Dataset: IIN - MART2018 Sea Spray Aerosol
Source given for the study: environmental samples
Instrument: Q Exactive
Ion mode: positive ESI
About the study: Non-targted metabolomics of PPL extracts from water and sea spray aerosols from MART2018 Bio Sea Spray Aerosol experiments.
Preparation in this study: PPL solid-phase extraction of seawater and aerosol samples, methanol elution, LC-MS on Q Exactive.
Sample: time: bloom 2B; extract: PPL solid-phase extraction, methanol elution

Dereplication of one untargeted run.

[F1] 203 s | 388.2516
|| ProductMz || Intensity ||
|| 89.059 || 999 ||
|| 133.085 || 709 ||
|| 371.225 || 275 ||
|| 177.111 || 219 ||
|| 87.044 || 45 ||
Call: Octaethylene glycol, OCCOCCOCCOCCOCCOCCOCCOCCO; C16H34O9, [M+NH4]+. No standard was run. (p = 0.91).
Assigned peaks: 87.044 C4H7O2+; 89.059 C4H9O2+ (piece *CCOCCO); 133.085 C6H13O3+ (piece *CCOCCOCCO); 177.111 C8H17O4+ (piece *CCOCCOCCOCCO); 371.225 C16H35O9+ (loss of NH3)
Ranked candidates for C16H34O9 [M+NH4]+: Octaethylene glycol, OCCOCCOCCOCCOCCOCCOCCOCCO (91%); something else (9%)

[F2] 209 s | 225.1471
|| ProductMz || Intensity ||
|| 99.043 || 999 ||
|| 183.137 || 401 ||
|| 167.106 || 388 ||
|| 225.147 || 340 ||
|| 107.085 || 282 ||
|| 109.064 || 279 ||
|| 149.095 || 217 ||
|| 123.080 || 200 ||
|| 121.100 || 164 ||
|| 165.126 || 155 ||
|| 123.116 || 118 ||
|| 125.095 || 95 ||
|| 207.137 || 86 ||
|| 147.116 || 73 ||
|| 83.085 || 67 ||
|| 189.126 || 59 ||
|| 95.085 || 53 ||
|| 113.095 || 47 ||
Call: Ion formula C13H21O3+; adduct and structure open. (p = 1.00).
Assigned peaks: 83.085 C6H11+; 95.085 C7H11+; 99.043 C5H7O2+; 107.085 C8H11+; 109.064 C7H9O+; 113.095 C7H13O+; 121.100 C9H13+; 123.080 C8H11O+; 123.116 C9H15+; 125.095 C8H13O+; 147.116 C11H15+ (loss of C2H6O3); 149.095 C10H13O+ (loss of C3H8O2); 165.126 C11H17O+ (loss of C2H4O2); 167.106 C10H15O2+ (loss of C3H6O); 183.137 C11H19O2+ (loss of C2H2O); 189.126 C13H17O+ (loss of 2 H2O); 207.137 C13H19O2+ (loss of H2O); 225.147 precursor

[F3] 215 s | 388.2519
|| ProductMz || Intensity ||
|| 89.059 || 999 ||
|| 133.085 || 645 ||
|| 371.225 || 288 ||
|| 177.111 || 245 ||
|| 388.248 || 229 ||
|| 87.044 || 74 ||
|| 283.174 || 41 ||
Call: Octaethylene glycol, OCCOCCOCCOCCOCCOCCOCCOCCO; C16H34O9, [M+NH4]+. No standard was run. (p = 0.90).
Assigned peaks: 87.044 C4H7O2+; 89.059 C4H9O2+ (piece *CCOCCO); 133.085 C6H13O3+ (piece *CCOCCOCCO); 177.111 C8H17O4+ (piece *CCOCCOCCOCCO); 283.174 C12H27O7+ (piece *OCCOCCOCCOCCOCCOCCO); 371.225 C16H35O9+ (loss of NH3); 388.248 precursor
Ranked candidates for C16H34O9 [M+NH4]+: Octaethylene glycol, OCCOCCOCCOCCOCCOCCOCCOCCO (90%); something else (10%)

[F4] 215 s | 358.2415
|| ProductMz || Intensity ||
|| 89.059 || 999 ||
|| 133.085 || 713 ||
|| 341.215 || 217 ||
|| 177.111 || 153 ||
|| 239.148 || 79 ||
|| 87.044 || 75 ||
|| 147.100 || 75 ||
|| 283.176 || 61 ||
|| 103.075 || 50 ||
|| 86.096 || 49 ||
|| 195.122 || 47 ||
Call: C15H36NO8+; most likely C15H32O8 as [M+NH4]+. No structure assigned. Likely class: Organooxygen compounds. (p = 0.98).
Assigned peaks: 87.044 C4H7O2+; 89.059 C4H9O2+; 103.075 C5H11O2+; 133.085 C6H13O3+; 147.100 C7H15O3+; 177.111 C8H17O4+; 195.122 C8H19O5+; 239.148 C10H23O6+; 341.215 C15H33O8+ (loss of NH3)
Ranked candidates for C15H32O8 [M+NH4]+: COCCOCCOCCOCCOCCOCCOCCO (30%); OCCCOCCOCCOCCOCCOCCOCCO (19%); CC(O)COCCOCCOCCOCCOCCOCCO (17%); CC(CO)OCCOCCOCCOCCOCCOCCO (in silico) (3%); something else (31%)

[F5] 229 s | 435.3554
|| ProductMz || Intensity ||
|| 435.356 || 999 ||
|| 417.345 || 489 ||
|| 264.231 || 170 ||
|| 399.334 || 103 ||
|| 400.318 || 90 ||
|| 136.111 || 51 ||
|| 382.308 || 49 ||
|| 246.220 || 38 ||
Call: C26H47N2O3+; most likely C26H46N2O3 as [M+H]+. No structure assigned. (p = 0.87).
Assigned peaks: 136.111 C9H14N+; 246.220 C17H28N+; 264.231 C17H30NO+; 382.308 C26H40NO+ (loss of 2 H2O + NH3); 399.334 C26H43N2O+ (loss of 2 H2O); 400.318 C26H42NO2+ (loss of H2O + NH3); 417.345 C26H45N2O2+ (loss of H2O); 435.356 precursor
Ranked candidates for C26H46N2O3 [M+H]+: NCCC1CC(O)CCC1C=CC1CC(O)CC(C=CC2CCC(O)CC2CCN)C1 (16%); OC12CCCCC3CCN4CCCC(CCCCCCC5CCN(CCC1)C2O5)C4O3 (in silico) (3%); something else (81%)

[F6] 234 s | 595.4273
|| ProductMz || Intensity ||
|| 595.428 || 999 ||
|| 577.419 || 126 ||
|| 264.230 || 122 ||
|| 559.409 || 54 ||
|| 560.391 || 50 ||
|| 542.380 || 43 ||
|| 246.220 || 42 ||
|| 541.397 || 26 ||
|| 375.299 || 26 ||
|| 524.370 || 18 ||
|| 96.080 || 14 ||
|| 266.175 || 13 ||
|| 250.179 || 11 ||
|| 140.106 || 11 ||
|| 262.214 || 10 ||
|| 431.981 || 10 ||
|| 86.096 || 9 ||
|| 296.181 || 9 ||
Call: Ion formula C33H59N2O7+; adduct and structure open. (p = 0.98).
Assigned peaks: 86.096 C5H12N+; 96.080 C6H10N+; 140.106 C8H14NO+; 246.220 C17H28N+; 250.179 C15H24NO2+; 262.214 C17H28NO+; 264.230 C17H30NO+; 266.175 C18H22N2+•; 375.299 C23H39N2O2+; 524.370 C33H50NO4+ (loss of H9NO3); 541.397 C33H53N2O4+ (loss of 3 H2O); 542.380 C33H52NO5+ (loss of 2 H2O + NH3); 559.409 C33H55N2O5+ (loss of 2 H2O); 560.391 C33H54NO6+ (loss of H2O + NH3); 577.419 C33H57N2O6+ (loss of H2O); 595.428 precursor

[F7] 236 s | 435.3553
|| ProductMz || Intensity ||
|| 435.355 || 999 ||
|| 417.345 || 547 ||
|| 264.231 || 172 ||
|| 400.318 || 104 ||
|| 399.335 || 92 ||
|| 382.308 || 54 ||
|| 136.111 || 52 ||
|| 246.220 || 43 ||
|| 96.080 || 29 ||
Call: C26H47N2O3+; most likely C26H46N2O3 as [M+H]+. No structure assigned. (p = 0.87).
Assigned peaks: 96.080 C6H10N+; 136.111 C9H14N+; 246.220 C17H28N+; 264.231 C17H30NO+; 382.308 C26H40NO+ (loss of 2 H2O + NH3); 399.335 C26H43N2O+ (loss of 2 H2O); 400.318 C26H42NO2+ (loss of H2O + NH3); 417.345 C26H45N2O2+ (loss of H2O); 435.355 precursor
Ranked candidates for C26H46N2O3 [M+H]+: NCCC1CC(O)CCC1C=CC1CC(O)CC(C=CC2CCC(O)CC2CCN)C1 (16%); OC12CCCCC3CCN4CCCC(CCCCCCC5CCN(CCC1)C2O5)C4O3 (in silico) (3%); something else (81%)

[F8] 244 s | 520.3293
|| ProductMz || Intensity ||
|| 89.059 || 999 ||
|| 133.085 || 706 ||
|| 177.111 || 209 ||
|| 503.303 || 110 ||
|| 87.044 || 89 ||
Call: C22H46O12, seen as [M+NH4]+. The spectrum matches undecaethylene glycol, OCCOCCOCCOCCOCCOCCOCCOCCOCCOCCOCCO (MSI level 2).
Assigned peaks: 87.044 C4H7O2+; 89.059 C4H9O2+ (piece *CCOCCO); 133.085 C6H13O3+ (piece *CCOCCOCCO); 177.111 C8H17O4+ (piece *CCOCCOCCOCCO); 503.303 C22H47O12+ (loss of NH3)

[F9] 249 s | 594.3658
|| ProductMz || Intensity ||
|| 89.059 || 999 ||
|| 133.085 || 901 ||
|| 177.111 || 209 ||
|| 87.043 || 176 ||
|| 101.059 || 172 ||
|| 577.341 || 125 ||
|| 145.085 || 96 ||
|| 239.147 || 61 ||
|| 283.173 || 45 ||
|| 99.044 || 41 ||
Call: C25H56NO14+; most likely C25H52O14 as [M+NH4]+. No structure assigned. (p = 0.97).
Assigned peaks: 87.043 C4H7O2+; 89.059 C4H9O2+; 99.044 C5H7O2+; 101.059 C5H9O2+; 133.085 C6H13O3+; 145.085 C7H13O3+; 177.111 C8H17O4+; 239.147 C10H23O6+; 283.173 C12H27O7+; 577.341 C25H53O14+ (loss of NH3)
Ranked candidates for C25H52O14 [M+NH4]+: OCCOCCOCCOCCOCCOCCOCC(O)COCCOCCOCCOCCOCCO (in silico) (7%); OCCOCCOCCOCCOCCOCCOCCOCCOCCOCCOCCOCC(O)CO (in silico) (5%); COC(O)COCCOCCOCCOCCOCCOCCOCCOCCOCCOCCOCCO (4%); OCCOCCOCCOCCOCCOCCOCCOCC(O)COCCOCCOCCOCCO (in silico) (3%); something else (81%)

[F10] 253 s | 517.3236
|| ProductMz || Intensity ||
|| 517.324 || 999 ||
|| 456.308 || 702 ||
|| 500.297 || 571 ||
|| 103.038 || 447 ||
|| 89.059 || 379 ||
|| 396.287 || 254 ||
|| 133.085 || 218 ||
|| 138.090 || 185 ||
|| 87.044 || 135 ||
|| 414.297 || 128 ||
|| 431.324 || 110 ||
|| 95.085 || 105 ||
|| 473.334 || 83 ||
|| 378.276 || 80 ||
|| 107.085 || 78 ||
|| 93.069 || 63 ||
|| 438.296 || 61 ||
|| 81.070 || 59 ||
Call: Ion formula C29H45N2O6+; adduct and structure open. (p = 0.99).
Assigned peaks: 81.070 C6H9+; 87.044 C4H7O2+; 93.069 C7H9+; 95.085 C7H11+; 103.038 C4H7O3+; 107.085 C8H11+; 138.090 C8H12NO+; 378.276 C26H36NO+; 396.287 C26H38NO2+; 414.297 C26H40NO3+; 431.324 C26H43N2O3+ (loss of C3H2O3); 438.296 C28H40NO3+ (loss of CH5NO3); 456.308 C28H42NO4+ (loss of CH3NO2); 473.334 C28H45N2O4+ (loss of CO2); 500.297 C29H42NO6+ (loss of NH3); 517.324 precursor

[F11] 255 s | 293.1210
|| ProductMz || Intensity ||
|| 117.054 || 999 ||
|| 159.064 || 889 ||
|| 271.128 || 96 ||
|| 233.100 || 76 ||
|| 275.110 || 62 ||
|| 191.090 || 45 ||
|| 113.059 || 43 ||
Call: C12H21O8+; most likely C12H20O8 as [M+H]+. No structure assigned. (p = 0.98).
Assigned peaks: 113.059 C6H9O2+; 117.054 C5H9O3+; 159.064 C7H11O4+; 191.090 C8H15O5+; 233.100 C10H17O6+ (loss of C2H4O2); 275.110 C12H19O7+ (loss of H2O)
Ranked candidates for C12H20O8 [M+H]+: [3-(2,3-diacetyloxypropoxy)-2-hydroxypropyl] acetate, CC(=O)OCC(O)COCC(COC(C)=O)OC(C)=O (18%); CC(=O)OCC(COCC(CO)OC(C)=O)OC(C)=O (15%); [2-(2,3-diacetyloxypropoxy)-3-hydroxypropyl] acetate, CC(=O)OCC(CO)OCC(COC(C)=O)OC(C)=O (10%); something else (57%)

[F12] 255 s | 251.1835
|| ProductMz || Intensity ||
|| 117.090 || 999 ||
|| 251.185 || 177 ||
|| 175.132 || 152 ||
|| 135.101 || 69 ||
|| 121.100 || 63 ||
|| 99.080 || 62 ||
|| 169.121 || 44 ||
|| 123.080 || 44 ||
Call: C12H27O5+; most likely C12H26O5 as [M+H]+. No structure assigned. (p = 0.98).
Assigned peaks: 99.080 C6H11O+; 117.090 C6H13O2+; 121.100 C9H13+; 123.080 C8H11O+; 135.101 C6H15O3+; 169.121 C10H17O2+ (loss of C2H10O3); 175.132 C9H19O3+ (loss of C3H8O2); 251.185 precursor
Ranked candidates for C12H26O5 [M+H]+: Tetrapropylene glycol, CC(O)COC(C)COC(C)COC(C)CO (16%); 3-[3-[3-(3-hydroxypropoxy)propoxy]propoxy]propan-1-ol, OCCCOCCCOCCCOCCCO (7%); CC(O)COC(C)COCC(C)OCC(C)O (6%); CC(O)COCC(C)OC(C)COCC(C)O (4%); something else (67%)

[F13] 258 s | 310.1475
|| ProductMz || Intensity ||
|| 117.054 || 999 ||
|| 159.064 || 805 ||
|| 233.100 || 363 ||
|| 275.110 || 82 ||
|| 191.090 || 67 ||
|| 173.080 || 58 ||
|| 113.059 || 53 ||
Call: Ion formula C12H24NO8+; adduct and structure open. (p = 1.00).
Assigned peaks: 113.059 C6H9O2+; 117.054 C5H9O3+; 159.064 C7H11O4+; 173.080 C8H13O4+; 191.090 C8H15O5+; 233.100 C10H17O6+ (loss of C2H7NO2); 275.110 C12H19O7+ (loss of H2O + NH3)

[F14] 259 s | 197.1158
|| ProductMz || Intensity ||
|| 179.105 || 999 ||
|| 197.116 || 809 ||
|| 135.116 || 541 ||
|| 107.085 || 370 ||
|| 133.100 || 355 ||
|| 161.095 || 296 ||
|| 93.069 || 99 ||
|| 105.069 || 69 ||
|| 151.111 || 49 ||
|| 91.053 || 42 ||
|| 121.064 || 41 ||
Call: [M+H]+, C11H16O3, CC1(C)CC(O)CC2(C)OC(=O)C=C12, Loliolide [level 2] Stereochemistry is not determined.
Assigned peaks: 91.053 C7H7+; 93.069 C7H9+; 105.069 C8H9+ (loss of C3H8O3); 107.085 C8H11+ (loss of C3H6O3); 121.064 C8H9O+ (loss of C3H8O2); 133.100 C10H13+ (loss of CH2O2 + H2O); 135.116 C10H15+ (loss of CH2O3); 151.111 C10H15O+ (loss of CH2O2); 161.095 C11H13O+ (loss of 2 H2O); 179.105 C11H15O2+ (loss of H2O); 197.116 precursor

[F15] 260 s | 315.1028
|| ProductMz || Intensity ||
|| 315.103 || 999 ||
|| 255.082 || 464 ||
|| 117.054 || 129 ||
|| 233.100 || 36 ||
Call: C12H20NaO8+; most likely C12H20O8 as [M+Na]+. No structure assigned. (p = 1.00).
Assigned peaks: 117.054 C5H9O3+; 233.100 C10H17O6+ (loss of C2H3NaO2); 255.082 C10H16NaO6+ (loss of C2H4O2); 315.103 precursor
Ranked candidates for C12H20O8 [M+Na]+: [3-(2,3-diacetyloxypropoxy)-2-hydroxypropyl] acetate, CC(=O)OCC(O)COCC(COC(C)=O)OC(C)=O (33%); CC(=O)OCC(COCC(CO)OC(C)=O)OC(C)=O (16%); [2-(2,3-diacetyloxypropoxy)-3-hydroxypropyl] acetate, CC(=O)OCC(CO)OCC(COC(C)=O)OC(C)=O (9%); [3-acetyloxy-2-(2-acetyloxy-1-methoxyethoxy)propyl] acetate, COC(COC(C)=O)OC(COC(C)=O)COC(C)=O (3%); something else (39%)

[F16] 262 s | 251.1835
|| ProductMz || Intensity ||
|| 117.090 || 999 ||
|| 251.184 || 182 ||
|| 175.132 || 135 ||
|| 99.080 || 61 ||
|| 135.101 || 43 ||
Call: C12H27O5+; most likely C12H26O5 as [M+H]+. No structure assigned. Likely class: Organooxygen compounds. (p = 1.00).
Assigned peaks: 99.080 C6H11O+; 117.090 C6H13O2+; 135.101 C6H15O3+; 175.132 C9H19O3+ (loss of C3H8O2); 251.184 precursor
Ranked candidates for C12H26O5 [M+H]+: CC(O)COCC(C)OC(C)COCC(C)O (29%); Tetrapropylene glycol, CC(O)COC(C)COC(C)COC(C)CO (18%); CC(O)COC(C)COCC(C)OCC(C)O (17%); 1-[2-[2-(2-hydroxypropoxy)propoxy]propoxy]propan-2-ol, CC(O)COCC(C)OCC(C)OCC(C)O (9%); 3-[3-[3-(3-hydroxypropoxy)propoxy]propoxy]propan-1-ol, OCCCOCCCOCCCOCCCO (9%); something else (18%)

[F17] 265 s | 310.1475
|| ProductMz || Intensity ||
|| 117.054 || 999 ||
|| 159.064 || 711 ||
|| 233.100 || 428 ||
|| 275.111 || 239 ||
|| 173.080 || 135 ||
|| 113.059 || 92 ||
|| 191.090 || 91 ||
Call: Ion formula C12H24NO8+; adduct and structure open. (p = 1.00).
Assigned peaks: 113.059 C6H9O2+; 117.054 C5H9O3+; 159.064 C7H11O4+; 173.080 C8H13O4+; 191.090 C8H15O5+; 233.100 C10H17O6+ (loss of C2H7NO2); 275.111 C12H19O7+ (loss of H2O + NH3)

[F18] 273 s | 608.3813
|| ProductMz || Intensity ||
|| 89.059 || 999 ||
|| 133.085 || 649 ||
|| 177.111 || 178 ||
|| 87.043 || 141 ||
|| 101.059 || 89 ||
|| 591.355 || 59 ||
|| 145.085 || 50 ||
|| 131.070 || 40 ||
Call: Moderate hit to HO-PEG13-OH, OCCOCCOCCOCCOCCOCCOCCOCCOCCOCCOCCOCCOCCO; C26H54O14 as [M+NH4]+. The formula is firmer than the structure.
Assigned peaks: 87.043 C4H7O2+; 89.059 C4H9O2+; 133.085 C6H13O3+; 177.111 C8H17O4+; 591.355 C26H55O14+ (loss of NH3)

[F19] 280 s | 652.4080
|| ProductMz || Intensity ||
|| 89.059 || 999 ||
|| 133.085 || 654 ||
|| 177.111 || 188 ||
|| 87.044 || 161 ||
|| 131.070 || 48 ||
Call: C28H58O15, [M+NH4]+: HO-PEG14-OH or an isomer (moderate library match). OCCOCCOCCOCCOCCOCCOCCOCCOCCOCCOCCOCCOCCOCCO.
Assigned peaks: 87.044 C4H7O2+; 89.059 C4H9O2+; 131.070 C6H11O3+; 133.085 C6H13O3+; 177.111 C8H17O4+

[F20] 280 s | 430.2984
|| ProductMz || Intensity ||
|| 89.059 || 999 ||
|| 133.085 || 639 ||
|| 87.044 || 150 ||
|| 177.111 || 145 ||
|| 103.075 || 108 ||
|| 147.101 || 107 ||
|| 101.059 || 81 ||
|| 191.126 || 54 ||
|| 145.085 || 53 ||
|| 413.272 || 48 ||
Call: C19H44NO9+; most likely C19H40O9 as [M+NH4]+. No structure assigned. (p = 0.98).
Assigned peaks: 87.044 C4H7O2+; 89.059 C4H9O2+; 101.059 C5H9O2+; 103.075 C5H11O2+; 133.085 C6H13O3+; 145.085 C7H13O3+; 147.101 C7H15O3+; 177.111 C8H17O4+; 191.126 C9H19O4+; 413.272 C19H41O9+ (loss of NH3)
